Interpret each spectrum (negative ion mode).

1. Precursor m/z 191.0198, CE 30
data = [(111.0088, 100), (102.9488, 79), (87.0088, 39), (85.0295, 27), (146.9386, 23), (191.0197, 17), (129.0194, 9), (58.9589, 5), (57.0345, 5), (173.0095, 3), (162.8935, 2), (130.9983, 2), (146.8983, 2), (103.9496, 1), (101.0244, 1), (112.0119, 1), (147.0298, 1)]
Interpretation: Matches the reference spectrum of Citric acid. Formula C6H8O7, ion [M-H]-, structure O=C(O)CC(O)(CC(=O)O)C(=O)O. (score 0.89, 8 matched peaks). Retention time: 128 s.
Annotated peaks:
- 57.0345 = C3H5O-
- 85.0295 = C4H5O2-
- 87.0088 = C3H3O3-
- 111.0088 = C5H3O3- (CH4O4 lost)
- 129.0194 = C5H5O4- (CH2O3 lost)
- 173.0095 = C6H5O6- (H2O lost)
- 191.0197 = C6H7O7- (precursor)

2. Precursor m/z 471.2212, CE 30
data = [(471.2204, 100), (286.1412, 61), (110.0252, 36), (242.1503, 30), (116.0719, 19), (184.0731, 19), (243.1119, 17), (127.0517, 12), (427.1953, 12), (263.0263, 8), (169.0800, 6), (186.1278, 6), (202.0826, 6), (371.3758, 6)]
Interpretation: Ion C19H31N6O8-, likely [M-H]- of C19H32N6O8; structure open. Retention time: 128 s.
Annotated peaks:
- 110.0252 = C5H4NO2-
- 116.0719 = C5H10NO2-
- 127.0517 = C5H7N2O2-
- 184.0731 = C7H10N3O3-
- 202.0826 = C7H12N3O4-
- 242.1503 = C11H20N3O3-
- 263.0263 = C6H7N4O8-
- 286.1412 = C12H20N3O5-
- 427.1953 = C17H27N6O7- (C2H4O lost)
- 471.2204 = C19H31N6O8- (precursor)
Ranked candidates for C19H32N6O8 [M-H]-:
- CC(C)C(NC(=O)CNC(=O)C1CC(O)CN1C(=O)CNC(=O)C(N)CCC(N)=O)C(=O)O (in silico): 14%
- not listed: 86%

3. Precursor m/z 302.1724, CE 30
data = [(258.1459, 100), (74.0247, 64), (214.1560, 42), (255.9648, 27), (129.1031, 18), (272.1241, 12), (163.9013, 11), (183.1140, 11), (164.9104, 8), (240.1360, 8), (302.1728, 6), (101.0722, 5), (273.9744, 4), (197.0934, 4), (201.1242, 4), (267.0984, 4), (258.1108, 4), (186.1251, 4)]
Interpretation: Ion C13H24N3O5-, likely [M-H]- of C13H25N3O5; structure open. Retention time: 129 s.
Annotated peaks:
- 74.0247 = C2H4NO2-
- 101.0722 = C4H9N2O-
- 129.1031 = C6H13N2O-
- 183.1140 = C9H15N2O2-
- 197.0934 = C9H13N2O3-
- 201.1242 = C9H17N2O3-
- 214.1560 = C10H20N3O2- (C3H4O3 lost)
- 240.1360 = C11H18N3O3- (C2H6O2 lost)
- 258.1459 = C11H20N3O4- (C2H4O lost)
- 302.1728 = C13H24N3O5- (precursor)
Ranked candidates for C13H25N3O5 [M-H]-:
- Ala-Ile-Thr, CCC(C)C(NC(=O)C(C)N)C(=O)NC(C(=O)O)C(C)O: 10%
- Ala-Leu-Thr, CC(C)CC(NC(=O)C(C)N)C(=O)NC(C(=O)O)C(C)O: 4%
- not listed: 86%

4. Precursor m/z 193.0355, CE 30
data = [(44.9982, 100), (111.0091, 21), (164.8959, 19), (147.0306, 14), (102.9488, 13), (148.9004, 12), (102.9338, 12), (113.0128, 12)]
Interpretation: Ion formula C6H9O7-; adduct and structure open. Retention time: 129 s.
Annotated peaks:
- 44.9982 = CHO2-
- 111.0091 = C5H3O3- (CH6O4 lost)
- 147.0306 = C5H7O5- (CH2O2 lost)

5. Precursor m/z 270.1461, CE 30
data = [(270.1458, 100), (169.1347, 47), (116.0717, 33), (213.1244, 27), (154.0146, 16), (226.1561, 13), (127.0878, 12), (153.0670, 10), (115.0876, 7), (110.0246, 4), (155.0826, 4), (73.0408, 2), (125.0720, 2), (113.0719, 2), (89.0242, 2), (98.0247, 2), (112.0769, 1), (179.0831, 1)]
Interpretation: Ion formula C12H20N3O4-; adduct and structure open. Retention time: 129 s.
Annotated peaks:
- 73.0408 = C2H5N2O-
- 110.0246 = C5H4NO2-
- 113.0719 = C5H9N2O-
- 115.0876 = C5H11N2O-
- 116.0717 = C5H10NO2-
- 125.0720 = C6H9N2O-
- 127.0878 = C6H11N2O-
- 153.0670 = C7H9N2O2-
- 154.0146 = C6H4NO4-
- 155.0826 = C7H11N2O2-
- 169.1347 = C9H17N2O-
- 213.1244 = C10H17N2O3- (C2H3NO lost)
- 226.1561 = C11H20N3O2- (CO2 lost)
- 270.1458 = C12H20N3O4- (precursor)

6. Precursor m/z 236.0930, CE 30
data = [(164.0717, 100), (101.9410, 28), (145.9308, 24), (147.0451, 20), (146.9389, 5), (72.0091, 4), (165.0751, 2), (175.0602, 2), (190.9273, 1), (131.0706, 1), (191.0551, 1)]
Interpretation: Ion C12H14NO4-, likely [M-H]- of C12H15NO4; structure open. Retention time: 129 s.
Annotated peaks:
- 147.0451 = C9H7O2- (C3H7NO2 lost)
- 164.0717 = C9H10NO2- (C3H4O2 lost)
Ranked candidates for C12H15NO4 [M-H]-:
- 2-(2-carboxyethylamino)-3-phenylpropanoic acid, O=C(O)CCNC(Cc1ccccc1)C(=O)O (in silico): 14%
- 3-[(2S)-2-amino-3-phenylpropanoyl]oxypropanoic acid, NC(Cc1ccccc1)C(=O)OCCC(=O)O: 5%
- 3-hydroxypropionyl phenylalanine, O=C(CCO)NC(Cc1ccccc1)C(=O)O: 4%
- not listed: 77%

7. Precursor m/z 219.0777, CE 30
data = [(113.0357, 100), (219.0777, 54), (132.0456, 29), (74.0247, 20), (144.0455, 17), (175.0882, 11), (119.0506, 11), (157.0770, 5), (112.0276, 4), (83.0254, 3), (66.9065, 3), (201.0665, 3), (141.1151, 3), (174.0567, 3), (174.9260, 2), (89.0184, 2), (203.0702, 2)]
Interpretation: Ion formula C11H11N2O3-; adduct and structure open. Possibly formed in the source. Retention time: 129 s.
Annotated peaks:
- 74.0247 = C2H4NO2-
- 113.0357 = C4H5N2O2-
- 119.0506 = C8H7O-
- 132.0456 = C8H6NO- (C3H5NO2 lost)
- 144.0455 = C9H6NO- (C2H5NO2 lost)
- 157.0770 = C10H9N2- (CH2O3 lost)
- 175.0882 = C10H11N2O- (CO2 lost)
- 219.0777 = C11H11N2O3- (precursor)

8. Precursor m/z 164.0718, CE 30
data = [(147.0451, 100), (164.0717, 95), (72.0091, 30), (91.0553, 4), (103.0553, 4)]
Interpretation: Best structure, with high confidence: Phenylalanine, NC(Cc1ccccc1)C(=O)O (C9H11NO2, [M-H]-). Retention time: 130 s.
Annotated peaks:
- 72.0091 = C2H2NO2- (C7H8 lost)
- 91.0553 = C7H7- (piece *Cc1ccccc1)
- 147.0451 = C9H7O2- (NH3 lost)
- 164.0717 = C9H10NO2- (precursor)
Ranked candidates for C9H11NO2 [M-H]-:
- Phenylalanine, NC(Cc1ccccc1)C(=O)O: 97%
- not listed: 3%

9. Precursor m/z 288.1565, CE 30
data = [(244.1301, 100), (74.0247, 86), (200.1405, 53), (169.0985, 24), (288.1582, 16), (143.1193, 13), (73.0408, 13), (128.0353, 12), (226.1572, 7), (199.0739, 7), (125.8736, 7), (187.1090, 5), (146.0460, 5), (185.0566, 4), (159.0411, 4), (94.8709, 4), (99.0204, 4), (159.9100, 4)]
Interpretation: Ion C12H22N3O5-, likely [M-H]- of C12H23N3O5; structure open. Retention time: 130 s.
Annotated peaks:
- 73.0408 = C2H5N2O-
- 74.0247 = C2H4NO2-
- 99.0204 = C3H3N2O2-
- 128.0353 = C5H6NO3-
- 143.1193 = C7H15N2O-
- 146.0460 = C5H8NO4-
- 159.0411 = C5H7N2O4-
- 169.0985 = C8H13N2O2-
- 185.0566 = C7H9N2O4-
- 187.1090 = C8H15N2O3-
- 200.1405 = C9H18N3O2- (C3H4O3 lost)
- 244.1301 = C10H18N3O4- (C2H4O lost)
- 288.1582 = C12H22N3O5- (precursor)
Ranked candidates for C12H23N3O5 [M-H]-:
- Gly-Ile-Thr, CCC(C)C(NC(=O)CN)C(=O)NC(C(=O)O)C(C)O: 9%
- Leu-Gly-Thr, CC(C)CC(N)C(=O)NCC(=O)NC(C(=O)O)C(C)O: 5%
- Gly-Leu-Thr, CC(C)CC(NC(=O)CN)C(=O)NC(C(=O)O)C(C)O: 3%
- not listed: 83%

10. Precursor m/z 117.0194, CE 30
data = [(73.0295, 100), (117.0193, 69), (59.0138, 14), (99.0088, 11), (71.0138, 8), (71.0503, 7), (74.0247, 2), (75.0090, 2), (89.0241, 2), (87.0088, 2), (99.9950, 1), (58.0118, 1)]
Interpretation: Ion formula C4H5O4-; adduct and structure open. Retention time: 130 s.
Annotated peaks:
- 59.0138 = C2H3O2- (C2H2O2 lost)
- 71.0138 = C3H3O2- (CH2O2 lost)
- 73.0295 = C3H5O2- (CO2 lost)
- 99.0088 = C4H3O3- (H2O lost)
- 117.0193 = C4H5O4- (precursor)

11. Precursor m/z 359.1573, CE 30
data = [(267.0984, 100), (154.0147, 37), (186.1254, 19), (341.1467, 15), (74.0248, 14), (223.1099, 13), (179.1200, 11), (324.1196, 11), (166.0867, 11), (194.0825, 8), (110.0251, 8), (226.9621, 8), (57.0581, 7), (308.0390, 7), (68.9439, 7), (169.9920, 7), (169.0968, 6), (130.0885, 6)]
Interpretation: Ion C14H23N4O7-, likely [M-H]- of C14H24N4O7; structure open. Retention time: 130 s.
Annotated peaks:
- 74.0248 = C2H4NO2-
- 110.0251 = C5H4NO2-
- 154.0147 = C6H4NO4-
- 166.0867 = C9H12NO2-
- 179.1200 = C10H15N2O-
- 186.1254 = C8H16N3O2-
- 194.0825 = C10H12NO3-
- 267.0984 = C12H15N2O5- (C2H8N2O2 lost)
- 324.1196 = C14H18N3O6- (H2O + NH3 lost)
- 341.1467 = C14H21N4O6- (H2O lost)

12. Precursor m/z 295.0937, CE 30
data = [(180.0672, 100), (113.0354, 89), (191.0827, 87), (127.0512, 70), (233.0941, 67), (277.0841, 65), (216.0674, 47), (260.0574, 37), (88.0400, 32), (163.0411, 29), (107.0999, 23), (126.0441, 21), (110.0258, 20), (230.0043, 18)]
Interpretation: Ion formula C13H15N2O6-; adduct and structure open. Retention time: 130 s.
Annotated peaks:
- 88.0400 = C3H6NO2-
- 113.0354 = C4H5N2O2-
- 126.0441 = C5H6N2O2-•
- 127.0512 = C5H7N2O2-
- 163.0411 = C9H7O3-
- 180.0672 = C9H10NO3-
- 191.0827 = C10H11N2O2-
- 216.0674 = C12H10NO3- (CH5NO3 lost)
- 233.0941 = C12H13N2O3- (CH2O3 lost)
- 260.0574 = C13H10NO5- (H2O + NH3 lost)

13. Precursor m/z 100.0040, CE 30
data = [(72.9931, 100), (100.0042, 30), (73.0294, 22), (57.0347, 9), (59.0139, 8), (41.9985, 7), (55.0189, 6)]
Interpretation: Ion C3H2NO3-, likely [M-H]- of C3H3NO3; structure open. Retention time: 131 s.
Annotated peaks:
- 41.9985 = CNO- (C2H2O2 lost)
- 72.9931 = C2HO3- (HCN lost)
- 100.0042 = C3H2NO3- (precursor)
Ranked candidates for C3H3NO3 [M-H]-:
- 2-cyano-2-hydroxyacetic acid, N#CC(O)C(=O)O (in silico): 15%
- [C-]#[N+]C(O)C(=O)O (in silico): 5%
- not listed: 80%

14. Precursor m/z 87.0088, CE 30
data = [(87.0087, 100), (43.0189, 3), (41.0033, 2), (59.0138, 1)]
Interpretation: Ion formula C3H3O3-; adduct and structure open. Retention time: 131 s.
Annotated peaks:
- 41.0033 = C2HO- (CH2O2 lost)
- 43.0189 = C2H3O- (CO2 lost)
- 59.0138 = C2H3O2- (CO lost)
- 87.0087 = C3H3O3- (precursor)

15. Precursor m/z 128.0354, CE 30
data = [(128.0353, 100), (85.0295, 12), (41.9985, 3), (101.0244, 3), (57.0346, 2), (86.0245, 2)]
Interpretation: Ion formula C5H6NO3-; adduct and structure open. Possibly formed in the source. Retention time: 131 s.
Annotated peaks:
- 41.9985 = CNO- (C4H6O2 lost)
- 57.0346 = C3H5O- (C2HNO2 lost)
- 85.0295 = C4H5O2- (HNCO lost)
- 86.0245 = C3H4NO2- (C2H2O lost)
- 101.0244 = C4H5O3- (HCN lost)
- 128.0353 = C5H6NO3- (precursor)

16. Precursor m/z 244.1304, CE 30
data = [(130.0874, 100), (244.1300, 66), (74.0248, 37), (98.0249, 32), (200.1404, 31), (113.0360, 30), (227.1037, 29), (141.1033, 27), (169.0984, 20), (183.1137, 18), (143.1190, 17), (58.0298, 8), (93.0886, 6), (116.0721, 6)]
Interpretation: Ion formula C10H18N3O4-; adduct and structure open. Retention time: 132 s.
Annotated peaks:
- 58.0298 = C2H4NO-
- 74.0248 = C2H4NO2-
- 98.0249 = C4H4NO2-
- 113.0360 = C4H5N2O2-
- 116.0721 = C5H10NO2-
- 130.0874 = C6H12NO2-
- 141.1033 = C7H13N2O-
- 143.1190 = C7H15N2O-
- 169.0984 = C8H13N2O2- (C2H5NO2 lost)
- 183.1137 = C9H15N2O2- (CH3NO2 lost)
- 200.1404 = C9H18N3O2- (CO2 lost)
- 227.1037 = C10H15N2O4- (NH3 lost)
- 244.1300 = C10H18N3O4- (precursor)

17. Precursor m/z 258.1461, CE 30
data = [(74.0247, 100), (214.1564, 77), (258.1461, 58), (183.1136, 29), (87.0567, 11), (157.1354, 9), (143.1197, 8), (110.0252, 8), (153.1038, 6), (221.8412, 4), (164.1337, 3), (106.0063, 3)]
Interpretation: Ion formula C11H20N3O4-; adduct and structure open. Retention time: 132 s.
Annotated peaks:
- 74.0247 = C2H4NO2-
- 87.0567 = C3H7N2O-
- 110.0252 = C5H4NO2-
- 143.1197 = C7H15N2O-
- 153.1038 = C8H13N2O-
- 157.1354 = C8H17N2O-
- 183.1136 = C9H15N2O2- (C2H5NO2 lost)
- 214.1564 = C10H20N3O2- (CO2 lost)
- 258.1461 = C11H20N3O4- (precursor)

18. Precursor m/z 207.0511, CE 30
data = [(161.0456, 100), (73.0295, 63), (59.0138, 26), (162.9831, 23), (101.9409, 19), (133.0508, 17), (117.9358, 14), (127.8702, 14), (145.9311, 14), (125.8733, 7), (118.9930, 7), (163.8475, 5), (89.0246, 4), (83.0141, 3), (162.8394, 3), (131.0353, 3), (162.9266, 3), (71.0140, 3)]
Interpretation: Ion formula C7H11O7-; adduct and structure open. Retention time: 132 s.
Annotated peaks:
- 59.0138 = C2H3O2-
- 73.0295 = C3H5O2-
- 133.0508 = C5H9O4- (C2H2O3 lost)
- 161.0456 = C6H9O5- (CH2O2 lost)

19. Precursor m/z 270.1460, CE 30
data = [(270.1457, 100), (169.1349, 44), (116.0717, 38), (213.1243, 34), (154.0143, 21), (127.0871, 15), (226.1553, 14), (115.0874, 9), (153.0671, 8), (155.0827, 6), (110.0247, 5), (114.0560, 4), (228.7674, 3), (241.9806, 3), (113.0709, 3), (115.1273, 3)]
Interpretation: Ion formula C12H20N3O4-; adduct and structure open. Class: Polypeptides. Retention time: 133 s.
Annotated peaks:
- 110.0247 = C5H4NO2-
- 114.0560 = C5H8NO2-
- 115.0874 = C5H11N2O-
- 116.0717 = C5H10NO2-
- 127.0871 = C6H11N2O-
- 153.0671 = C7H9N2O2-
- 154.0143 = C6H4NO4-
- 155.0827 = C7H11N2O2-
- 169.1349 = C9H17N2O-
- 213.1243 = C10H17N2O3- (C2H3NO lost)
- 226.1553 = C11H20N3O2- (CO2 lost)
- 270.1457 = C12H20N3O4- (precursor)

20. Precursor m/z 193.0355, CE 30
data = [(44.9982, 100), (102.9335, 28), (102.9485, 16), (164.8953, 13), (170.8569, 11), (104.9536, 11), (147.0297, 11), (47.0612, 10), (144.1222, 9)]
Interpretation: Ion formula C6H9O7-; adduct and structure open. Retention time: 133 s.
Annotated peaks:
- 44.9982 = CHO2-
- 147.0297 = C5H7O5- (CH2O2 lost)

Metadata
Organism: Lacticaseibacillus casei
Acquired on: Thermo Orbitrap Exploris 120
Sample metadata: dose: 1.5 mM; medium: MRS; genotype: wild type; method: negative ion mode, reversed phase; treatment: hydrogen peroxide oxidative stress; time: 2 hours; material: bacterial cells
Data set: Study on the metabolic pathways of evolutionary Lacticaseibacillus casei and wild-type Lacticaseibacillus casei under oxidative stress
